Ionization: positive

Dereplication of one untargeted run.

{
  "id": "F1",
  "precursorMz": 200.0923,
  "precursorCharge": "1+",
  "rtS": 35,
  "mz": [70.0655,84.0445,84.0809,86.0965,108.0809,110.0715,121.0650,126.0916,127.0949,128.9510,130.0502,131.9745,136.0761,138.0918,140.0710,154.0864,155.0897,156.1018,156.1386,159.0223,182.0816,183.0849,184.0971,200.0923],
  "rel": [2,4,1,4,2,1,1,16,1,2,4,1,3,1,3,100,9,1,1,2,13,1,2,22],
  "annotation": ["","C4H6NO+","","C5H12N+","","","","C7H12NO+ (C2H2O3 lost)","","","C5H8NO3+ (C4H6O lost)","","","","","C8H12NO2+ (CH2O2 lost)","","","","","C9H12NO3+ (H2O lost)","","","C9H14NO4+ (precursor)"]
}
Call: Composition C9H14NO4+; not identified further. Likely class: Carboxylic acids and derivatives. (p = 1.00)

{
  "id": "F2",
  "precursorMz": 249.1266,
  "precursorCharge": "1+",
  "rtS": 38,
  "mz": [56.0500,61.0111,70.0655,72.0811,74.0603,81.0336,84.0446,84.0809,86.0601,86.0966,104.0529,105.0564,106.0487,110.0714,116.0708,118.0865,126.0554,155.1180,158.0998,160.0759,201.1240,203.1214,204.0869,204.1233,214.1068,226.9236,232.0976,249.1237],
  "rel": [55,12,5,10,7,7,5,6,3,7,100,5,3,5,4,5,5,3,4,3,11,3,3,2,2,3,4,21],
  "annotation": ["C3H6N+","C2H5S+","C4H8N+","C4H10N+ valine immonium","C3H8NO+","","C4H6NO+","C5H10N+","","C5H12N+","C4H10NS+ (piece *C(N)CCSC)","","","","C5H10NO2+ (piece *NC(C(=O)O)C(C)C)","C5H12NO2+ (piece *NC(C(=O)O)C(C)C)","","C8H15N2O+ (C2H6O2S lost)","C8H16NS+ (C2H5NO3 lost)","","C9H17N2O3+ (CH4S lost)","C9H19N2OS+ (CH2O2 lost)","","","","","",""]
}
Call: [M+H]+, C10H20N2O3S, CSCCC(N)C(=O)NC(C(=O)O)C(C)C, met-val [level 2] Isomers are not excluded. Compound class: Organic acids and derivatives / Carboxylic acids and derivatives.

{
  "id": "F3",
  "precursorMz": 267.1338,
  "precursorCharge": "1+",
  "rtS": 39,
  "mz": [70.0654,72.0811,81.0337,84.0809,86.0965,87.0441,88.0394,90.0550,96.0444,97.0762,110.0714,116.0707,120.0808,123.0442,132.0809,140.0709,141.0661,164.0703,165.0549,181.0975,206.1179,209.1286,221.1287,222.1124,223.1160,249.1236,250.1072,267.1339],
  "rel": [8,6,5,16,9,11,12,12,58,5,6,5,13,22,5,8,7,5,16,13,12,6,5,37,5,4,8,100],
  "annotation": ["C4H8N+","C4H10N+","C5H5O+","C5H10N+","C5H12N+","C4H7O2+","C3H6NO2+","C3H8NO2+","C5H6NO+","C5H9N2+","","C5H10NO2+","C8H10N+","C7H7O2+","C9H10N+","C7H10NO2+","C6H9N2O2+","C9H10NO2+","C9H9O3+","C9H13N2O2+ (C4H6O2 lost)","C12H16NO2+ (CH3NO2 lost)","C11H17N2O2+ (C2H2O2 lost)","C12H17N2O2+ (CH2O2 lost)","C12H16NO3+ (CH3NO lost)","","C13H17N2O3+ (H2O lost)","C13H16NO4+ (NH3 lost)","C13H19N2O4+ (precursor)"]
}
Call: Composition C13H19N2O4+; not identified further. (p = 0.92)

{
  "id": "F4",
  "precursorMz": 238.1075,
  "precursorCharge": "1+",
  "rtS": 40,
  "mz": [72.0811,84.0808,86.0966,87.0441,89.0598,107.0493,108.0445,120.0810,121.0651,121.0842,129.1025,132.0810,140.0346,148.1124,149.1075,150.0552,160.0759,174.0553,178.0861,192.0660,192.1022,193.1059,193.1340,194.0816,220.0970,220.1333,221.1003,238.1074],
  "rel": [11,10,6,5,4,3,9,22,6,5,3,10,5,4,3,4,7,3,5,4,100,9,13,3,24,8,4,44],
  "annotation": ["C4H10N+","C5H10N+","C5H12N+","C4H7O2+","C4H9O2+","","C6H6NO+","C8H10N+","C8H9O+","","","C9H10N+","C6H6NO3+ (C6H10O lost)","","","","C10H10NO+ (C2H6O3 lost)","","C10H12NO2+ (C2H4O2 lost)","","C11H14NO2+ (CH2O2 lost)","","","","C12H14NO3+ (H2O lost)","","","C12H16NO4+ (precursor)"]
}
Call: Likely formula C12H15NO4 ([M+H]+, ion C12H16NO4+). Likely class: Carboxylic acids and derivatives. (p = 0.95)

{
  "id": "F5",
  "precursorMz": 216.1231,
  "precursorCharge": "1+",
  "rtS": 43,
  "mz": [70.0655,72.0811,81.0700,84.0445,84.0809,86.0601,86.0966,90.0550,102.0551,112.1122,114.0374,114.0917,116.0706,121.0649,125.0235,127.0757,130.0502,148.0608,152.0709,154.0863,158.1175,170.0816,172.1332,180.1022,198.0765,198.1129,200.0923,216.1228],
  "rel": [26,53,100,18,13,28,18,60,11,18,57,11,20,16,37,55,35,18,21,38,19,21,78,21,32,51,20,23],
  "annotation": ["C4H8N+","C4H10N+","C6H9+","C4H6NO+","C5H10N+","C4H8NO+","C5H12N+","C3H8NO2+","C4H8NO2+","C7H14N+","","C6H12NO+","C5H10NO2+","C8H9O+ (C2H9NO3 lost)","","C7H11O2+ (C3H7NO2 lost)","C5H8NO3+ (C5H10O lost)","C5H10NO4+ (C5H8 lost)","C8H10NO2+ (C2H8O2 lost)","C8H12NO2+ (C2H6O2 lost)","C8H16NO2+ (C2H2O2 lost)","C8H12NO3+ (C2H6O lost)","C9H18NO2+ (CO2 lost)","C10H14NO2+ (2 H2O lost)","","C10H16NO3+ (H2O lost)","C9H14NO4+ (CH4 lost)","C10H18NO4+ (precursor)"]
}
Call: Likely formula C10H17NO4 ([M+H]+, ion C10H18NO4+). (p = 0.95)

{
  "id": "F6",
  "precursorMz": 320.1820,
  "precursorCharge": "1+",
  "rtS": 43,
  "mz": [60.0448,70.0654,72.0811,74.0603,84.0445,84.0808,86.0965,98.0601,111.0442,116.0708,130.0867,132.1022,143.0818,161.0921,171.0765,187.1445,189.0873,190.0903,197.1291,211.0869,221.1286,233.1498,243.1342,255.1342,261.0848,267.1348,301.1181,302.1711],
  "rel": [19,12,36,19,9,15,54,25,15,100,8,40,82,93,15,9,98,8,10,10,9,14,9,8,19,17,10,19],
  "annotation": ["C2H6NO+","C4H8N+","C4H10N+","C3H8NO+","C4H6NO+","C5H10N+","C5H12N+","C5H8NO+","C6H7O2+","C5H10NO2+","C6H12NO2+","C6H14NO2+","C6H11N2O2+","C6H13N2O3+","C7H11N2O3+","C9H19N2O2+","C7H13N2O4+","","C10H17N2O2+","","C12H17N2O2+ (CH9NO4 lost)","C10H21N2O4+ (C3H5NO2 lost)","C11H19N2O4+ (C2H7NO2 lost)","C12H19N2O4+ (CH7NO2 lost)","","C13H19N2O4+ (2 H2O + NH3 lost)","","C13H24N3O5+ (H2O lost)"]
}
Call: Likely formula C13H25N3O6 ([M+H]+, ion C13H26N3O6+). Likely class: Carboxylic acids and derivatives. (p = 0.97).
Chance of each structure for C13H25N3O6 [M+H]+: Ser-Thr-Ile, CCC(C)C(NC(=O)C(NC(=O)C(N)CO)C(C)O)C(=O)O: 0.11; Ser-Thr-Leu, CC(C)CC(NC(=O)C(NC(=O)C(N)CO)C(C)O)C(=O)O: 0.09; other: 0.80

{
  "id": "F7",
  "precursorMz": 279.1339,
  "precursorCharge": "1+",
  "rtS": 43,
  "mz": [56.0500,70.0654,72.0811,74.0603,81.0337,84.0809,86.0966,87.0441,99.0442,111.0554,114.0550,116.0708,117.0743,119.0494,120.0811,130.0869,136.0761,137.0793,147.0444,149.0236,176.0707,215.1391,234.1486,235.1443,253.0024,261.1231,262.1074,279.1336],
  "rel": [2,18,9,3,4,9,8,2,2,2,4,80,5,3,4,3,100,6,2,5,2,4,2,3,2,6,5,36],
  "annotation": ["","C4H8N+ pyrrolinium (proline/pyrrolidine immonium)","C4H10N+","","","C5H10N+","C5H12N+","","","","C5H8NO2+ (piece *N1CCCC1C(=O)O)","C5H10NO2+ (piece *N1CCCC1C(=O)O)","","C8H7O+","C8H10N+ phenylalanine immonium","","C8H10NO+ tyrosine immonium","","C9H7O2+","C8H5O3+","","","","","","","C14H16NO4+ (NH3 lost)","C14H19N2O4+ (precursor)"]
}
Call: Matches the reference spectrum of tyrosyl-proline. Formula C14H18N2O4, ion [M+H]+, structure NC(Cc1ccc(O)cc1)C(=O)N1CCCC1C(=O)O. No standard was run, so an isomer is possible.

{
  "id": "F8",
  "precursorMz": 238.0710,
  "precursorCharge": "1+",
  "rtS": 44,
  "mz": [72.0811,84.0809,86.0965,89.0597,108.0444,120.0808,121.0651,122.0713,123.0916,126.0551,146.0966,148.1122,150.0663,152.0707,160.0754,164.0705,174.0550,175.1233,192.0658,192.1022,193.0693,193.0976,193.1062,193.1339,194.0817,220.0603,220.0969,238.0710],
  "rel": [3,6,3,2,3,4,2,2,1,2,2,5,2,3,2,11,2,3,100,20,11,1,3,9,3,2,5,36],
  "annotation": ["","","","","","","","","","","","","","","","C9H10NO2+ (C2H2O3 lost)","","","C10H10NO3+ (CH2O2 lost)","","","","","","","","","C11H12NO5+ (precursor)"]
}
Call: Likely formula C11H11NO5 ([M+H]+, ion C11H12NO5+). (p = 0.93)

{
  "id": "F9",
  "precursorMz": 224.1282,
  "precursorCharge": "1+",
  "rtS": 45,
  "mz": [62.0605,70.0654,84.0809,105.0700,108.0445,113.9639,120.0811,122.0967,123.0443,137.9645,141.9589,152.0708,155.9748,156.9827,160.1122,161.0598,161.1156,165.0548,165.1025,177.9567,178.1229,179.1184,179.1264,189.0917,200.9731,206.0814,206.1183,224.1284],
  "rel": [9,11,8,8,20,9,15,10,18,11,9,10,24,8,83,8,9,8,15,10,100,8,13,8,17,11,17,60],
  "annotation": ["C2H8NO+","C4H8N+","C5H10N+","C8H9+","C6H6NO+","","C8H10N+","C8H12N+","C7H7O2+","","","C8H10NO2+ (C4H8O lost)","","","C11H14N+ (CH2O2 + H2O lost)","C10H9O2+ (C2H9NO lost)","","C9H9O3+ (C3H9N lost)","","","C11H16NO+ (CH2O2 lost)","","","C12H13O2+ (H2O + NH3 lost)","","","C12H16NO2+ (H2O lost)","C12H18NO3+ (precursor)"]
}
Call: Composition C12H18NO3+; not identified further. Likely class: Carboxylic acids and derivatives. (p = 1.00)

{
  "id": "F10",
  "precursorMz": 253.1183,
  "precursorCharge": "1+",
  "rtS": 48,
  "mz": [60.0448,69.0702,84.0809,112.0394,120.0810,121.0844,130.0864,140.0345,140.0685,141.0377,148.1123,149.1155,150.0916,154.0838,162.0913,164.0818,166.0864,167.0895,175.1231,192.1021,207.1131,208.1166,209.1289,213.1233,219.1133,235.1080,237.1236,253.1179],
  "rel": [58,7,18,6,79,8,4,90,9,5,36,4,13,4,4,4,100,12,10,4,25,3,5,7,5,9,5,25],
  "annotation": ["C2H6NO+","C5H9+","C5H10N+","","C8H10N+","","C6H12NO2+","","","","","","C9H12NO+","","C10H12NO+ (C2H5NO3 lost)","","C9H12NO2+ (C3H5NO2 lost)","","","","C11H15N2O2+ (CH2O2 lost)","","","","","C12H15N2O3+ (H2O lost)","","C12H17N2O4+ (precursor)"]
}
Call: [M+H]+ of C12H16N2O4. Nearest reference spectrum Ser-phe, NC(CO)C(=O)NC(Cc1ccccc1)C(=O)O; the fit is partial, so an isomer is as likely.

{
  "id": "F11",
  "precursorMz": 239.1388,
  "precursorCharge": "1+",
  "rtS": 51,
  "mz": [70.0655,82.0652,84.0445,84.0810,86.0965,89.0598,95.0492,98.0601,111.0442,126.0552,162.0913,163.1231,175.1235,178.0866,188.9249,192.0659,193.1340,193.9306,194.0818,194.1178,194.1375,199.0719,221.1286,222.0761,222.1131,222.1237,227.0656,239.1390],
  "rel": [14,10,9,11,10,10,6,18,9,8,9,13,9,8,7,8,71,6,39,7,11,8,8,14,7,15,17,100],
  "annotation": ["C4H8N+","C5H8N+","C4H6NO+","C5H10N+","C5H12N+","","C6H7O+","C5H8NO+","C6H7O2+","C6H8NO2+","C10H12NO+ (C2H7NO2 lost)","C10H15N2+ (C2H4O3 lost)","C11H15N2+ (CH2O2 + H2O lost)","C10H12NO2+ (C2H7NO lost)","","","C11H17N2O+ (CH2O2 lost)","","C10H12NO3+ (C2H7N lost)","C11H16NO2+ (CH3NO lost)","","","C12H17N2O2+ (H2O lost)","","C12H16NO3+ (NH3 lost)","","","C12H19N2O3+ (precursor)"]
}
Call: Composition C12H19N2O3+; not identified further. (p = 0.99)

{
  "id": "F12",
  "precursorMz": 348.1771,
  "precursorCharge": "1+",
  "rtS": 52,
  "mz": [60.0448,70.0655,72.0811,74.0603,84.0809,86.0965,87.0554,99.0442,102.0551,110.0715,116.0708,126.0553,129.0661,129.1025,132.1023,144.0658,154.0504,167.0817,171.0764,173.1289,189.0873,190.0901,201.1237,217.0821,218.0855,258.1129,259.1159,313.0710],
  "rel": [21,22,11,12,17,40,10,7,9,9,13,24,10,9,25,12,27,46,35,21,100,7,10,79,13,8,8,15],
  "annotation": ["C2H6NO+","C4H8N+","C4H10N+","C3H8NO+","C5H10N+","C5H12N+","C3H7N2O+","C5H7O2+","C4H8NO2+","C5H8N3+","C5H10NO2+","C6H8NO2+","C5H9N2O2+","C6H13N2O+","C6H14NO2+","C6H10NO3+","C7H8NO3+","C8H11N2O2+","C7H11N2O3+","C8H17N2O2+","C7H13N2O4+","","C9H17N2O3+","C8H13N2O5+","","","",""]
}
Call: Likely formula C14H25N3O7 ([M+H]+, ion C14H26N3O7+). (p = 0.98)

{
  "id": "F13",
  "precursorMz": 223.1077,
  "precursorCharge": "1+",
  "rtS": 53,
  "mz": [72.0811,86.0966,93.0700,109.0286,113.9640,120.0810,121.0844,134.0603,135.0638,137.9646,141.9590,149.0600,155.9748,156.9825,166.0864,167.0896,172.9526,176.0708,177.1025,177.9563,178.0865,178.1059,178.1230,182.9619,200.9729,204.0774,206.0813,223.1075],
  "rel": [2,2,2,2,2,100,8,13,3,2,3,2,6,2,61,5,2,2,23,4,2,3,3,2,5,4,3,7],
  "annotation": ["C4H10N+","C5H12N+","C7H9+ (piece *Cc1ccccc1)","","","C8H10N+ phenylalanine immonium","","C8H8NO+ (C3H7NO2 lost)","","","","C9H9O2+ (piece *C(Cc1ccccc1)C(=O)O)","","","C9H12NO2+ (piece *NC(Cc1ccccc1)C(=O)O)","","","C10H10NO2+ (CH5NO lost)","C10H13N2O+ (CH2O2 lost)","","C10H12NO2+ (CH3NO lost)","","","","","","C11H12NO3+ (NH3 lost)","C11H15N2O3+ (precursor)"]
}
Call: Putatively Glycyl-L-phenylalanine (C11H14N2O3, [M+H]+): NCC(=O)NC(Cc1ccccc1)C(=O)O Stereochemistry is not determined. Belongs to Carboxylic acids and derivatives.

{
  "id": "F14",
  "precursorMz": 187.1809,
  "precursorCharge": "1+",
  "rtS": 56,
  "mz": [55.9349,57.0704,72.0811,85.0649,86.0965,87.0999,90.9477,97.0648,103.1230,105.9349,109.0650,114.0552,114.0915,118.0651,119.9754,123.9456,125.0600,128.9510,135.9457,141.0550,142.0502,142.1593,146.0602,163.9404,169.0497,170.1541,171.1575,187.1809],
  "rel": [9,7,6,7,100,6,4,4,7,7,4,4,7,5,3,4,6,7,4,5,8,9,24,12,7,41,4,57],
  "annotation": ["","C4H9+","C4H10N+","C5H9O+","C5H12N+","","","C6H9O+ (C4H14N2 lost)","C5H15N2+ (C5H8O lost)","","","","C6H12NO+ (C4H11N lost)","","","","","","","","","C9H20N+ (CH3NO lost)","","","","C10H20NO+ (NH3 lost)","","C10H23N2O+ (precursor)"]
}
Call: Likely formula C10H22N2O ([M+H]+, ion C10H23N2O+). Likely class: Carboximidic acids and derivatives. (p = 0.97)

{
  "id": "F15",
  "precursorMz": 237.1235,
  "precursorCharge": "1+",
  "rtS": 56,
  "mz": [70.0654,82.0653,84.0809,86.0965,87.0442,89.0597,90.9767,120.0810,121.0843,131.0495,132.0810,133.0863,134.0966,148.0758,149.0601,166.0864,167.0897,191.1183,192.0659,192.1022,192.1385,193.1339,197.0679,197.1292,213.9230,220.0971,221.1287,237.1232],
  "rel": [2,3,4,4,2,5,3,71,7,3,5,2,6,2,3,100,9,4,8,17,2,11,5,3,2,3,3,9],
  "annotation": ["","","","C5H12N+","","","","C8H10N+","","","C9H10N+","","C9H12N+","","","C9H12NO2+ (C3H5NO lost)","","","C10H10NO3+ (C2H7N lost)","C11H14NO2+ (CH3NO lost)","","C11H17N2O+ (CO2 lost)","","","","","","C12H17N2O3+ (precursor)"]
}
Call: Composition C12H17N2O3+; not identified further. Likely class: Carboxylic acids and derivatives. (p = 1.00).
Chance of each structure for C12H16N2O3 [M+H]+: Ala-phe, CC(N)C(=O)NC(Cc1ccccc1)C(=O)O: 0.29; 2-(ethylcarbamoylamino)-3-phenylpropanoic acid, CCNC(=O)NC(Cc1ccccc1)C(=O)O: 0.08; beta-Ala-Phe, NCCC(=O)NC(Cc1ccccc1)C(=O)O: 0.03; other: 0.60

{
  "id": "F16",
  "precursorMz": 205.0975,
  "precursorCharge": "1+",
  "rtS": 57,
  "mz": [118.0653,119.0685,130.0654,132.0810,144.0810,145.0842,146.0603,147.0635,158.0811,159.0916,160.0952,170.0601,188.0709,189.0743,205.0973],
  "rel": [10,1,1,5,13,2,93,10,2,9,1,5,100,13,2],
  "annotation": ["C8H8N+ (C3H5NO2 lost)","","C9H8N+ (C2H5NO2 lost)","C9H10N+ (C2H3NO2 lost)","C10H10N+ (CH3NO2 lost)","","C9H8NO+ (C2H5NO lost)","","","C10H11N2+ (CH2O2 lost)","","C11H8NO+ (H2O + NH3 lost)","C11H10NO2+ (NH3 lost)","","C11H13N2O2+ (precursor)"]
}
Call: C11H12N2O2, seen as [M+H]+. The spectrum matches Tryptophan, NC(Cc1c[nH]c2ccccc12)C(=O)O (MSI level 2). The spectrum does not separate it from O=C(O)CNCc1c[nH]c2ccccc12. (Indoles and derivatives)

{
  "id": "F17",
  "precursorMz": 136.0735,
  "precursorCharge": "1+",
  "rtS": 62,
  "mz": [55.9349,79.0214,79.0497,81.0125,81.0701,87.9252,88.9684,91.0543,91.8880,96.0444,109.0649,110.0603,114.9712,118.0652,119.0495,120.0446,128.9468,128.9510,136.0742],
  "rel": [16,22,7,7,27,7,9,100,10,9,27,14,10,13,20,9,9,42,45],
  "annotation": ["","","","","C6H9+ (C2HNO lost)","","","C7H7+ (CH3NO lost)","","C5H6NO+ (C3H4 lost)","C7H9O+ (HCN lost)","C6H8NO+ (C2H2 lost)","","C8H8N+ (H2O lost)","C8H7O+ (NH3 lost)","C7H6NO+ (CH4 lost)","","",""]
}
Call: Composition C8H10NO+; not identified further. (p = 0.92)

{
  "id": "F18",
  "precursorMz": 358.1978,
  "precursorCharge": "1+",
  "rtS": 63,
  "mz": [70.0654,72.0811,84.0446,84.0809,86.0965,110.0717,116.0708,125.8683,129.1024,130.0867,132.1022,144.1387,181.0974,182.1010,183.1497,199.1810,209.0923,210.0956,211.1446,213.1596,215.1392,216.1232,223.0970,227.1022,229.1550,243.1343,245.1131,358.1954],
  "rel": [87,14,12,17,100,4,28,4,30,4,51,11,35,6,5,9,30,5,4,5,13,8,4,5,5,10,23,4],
  "annotation": ["C4H8N+","C4H10N+","C4H6NO+","C5H10N+","C5H12N+","","C5H10NO2+","","C6H13N2O+","","C6H14NO2+","C8H18NO+","C9H13N2O2+","","C10H19N2O+","C11H23N2O+","C10H13N2O3+","","","C11H21N2O2+","C10H19N2O3+","C10H18NO4+","C12H15O4+","C10H15N2O4+","C11H21N2O3+","C11H19N2O4+","C10H17N2O5+","C16H28N3O6+ (precursor)"]
}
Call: Likely formula C16H27N3O6 ([M+H]+, ion C16H28N3O6+). Likely class: Carboxylic acids and derivatives. (p = 0.97).
Chance of each structure for C16H27N3O6 [M+H]+: Pro-Glu-Ile, CCC(C)C(NC(=O)C(CCC(=O)O)NC(=O)C1CCCN1)C(=O)O: 0.12; Glu-Ile-Pro, CCC(C)C(NC(=O)C(N)CCC(=O)O)C(=O)N1CCCC1C(=O)O: 0.03; other: 0.85

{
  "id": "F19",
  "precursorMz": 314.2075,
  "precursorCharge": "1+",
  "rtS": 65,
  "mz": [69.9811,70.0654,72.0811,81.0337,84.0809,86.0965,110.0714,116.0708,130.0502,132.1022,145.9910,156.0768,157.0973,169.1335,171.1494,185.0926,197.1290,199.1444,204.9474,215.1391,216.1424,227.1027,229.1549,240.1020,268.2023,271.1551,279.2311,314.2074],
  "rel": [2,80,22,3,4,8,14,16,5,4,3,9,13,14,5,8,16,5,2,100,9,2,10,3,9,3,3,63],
  "annotation": ["","C4H8N+","C4H10N+","","","C5H12N+","C5H8N3+","C5H10NO2+","C5H8NO3+","","","C6H10N3O2+","C7H13N2O2+","C9H17N2O+","C9H19N2O+","C8H13N2O3+","C10H17N2O2+","C10H19N2O2+","","C10H19N2O3+ (C5H9NO lost)","","","C11H21N2O3+ (C4H7NO lost)","","C14H26N3O2+ (CH2O2 lost)","","","C15H28N3O4+ (precursor)"]
}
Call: Likely formula C15H27N3O4 ([M+H]+, ion C15H28N3O4+). (p = 0.93)

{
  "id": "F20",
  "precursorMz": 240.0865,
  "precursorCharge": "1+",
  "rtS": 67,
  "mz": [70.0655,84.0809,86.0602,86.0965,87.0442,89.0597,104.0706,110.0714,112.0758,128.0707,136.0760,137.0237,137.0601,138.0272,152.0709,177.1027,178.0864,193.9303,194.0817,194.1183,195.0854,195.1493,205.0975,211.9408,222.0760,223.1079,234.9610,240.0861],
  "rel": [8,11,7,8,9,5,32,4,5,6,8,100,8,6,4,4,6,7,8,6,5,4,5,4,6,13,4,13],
  "annotation": ["C4H8N+","C5H10N+","C4H8NO+","","C4H7O2+","C4H9O2+","C4H10NO2+","","C6H10NO+","C6H10NO2+","C8H10NO+","C7H5O3+","C8H9O2+","","C8H10NO2+ (C3H4O3 lost)","","C10H12NO2+ (CH2O3 lost)","","C10H12NO3+ (CH2O2 lost)","","","","","","C11H12NO4+ (H2O lost)","","","C11H14NO5+ (precursor)"]
}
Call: Likely formula C11H13NO5 ([M+H]+, ion C11H14NO5+). (p = 0.99).
Chance of each structure for C11H13NO5 [M+H]+: 4-[(2,3-dihydroxybenzoyl)amino]butanoic acid, O=C(O)CCCNC(=O)c1cccc(O)c1O: 0.18; 4-[(2,4-dihydroxybenzoyl)amino]butanoic acid, O=C(O)CCCNC(=O)c1ccc(O)cc1O (in silico): 0.06; 4-[(2,5-dihydroxybenzoyl)amino]butanoic acid, O=C(O)CCCNC(=O)c1cc(O)ccc1O: 0.04; other: 0.72
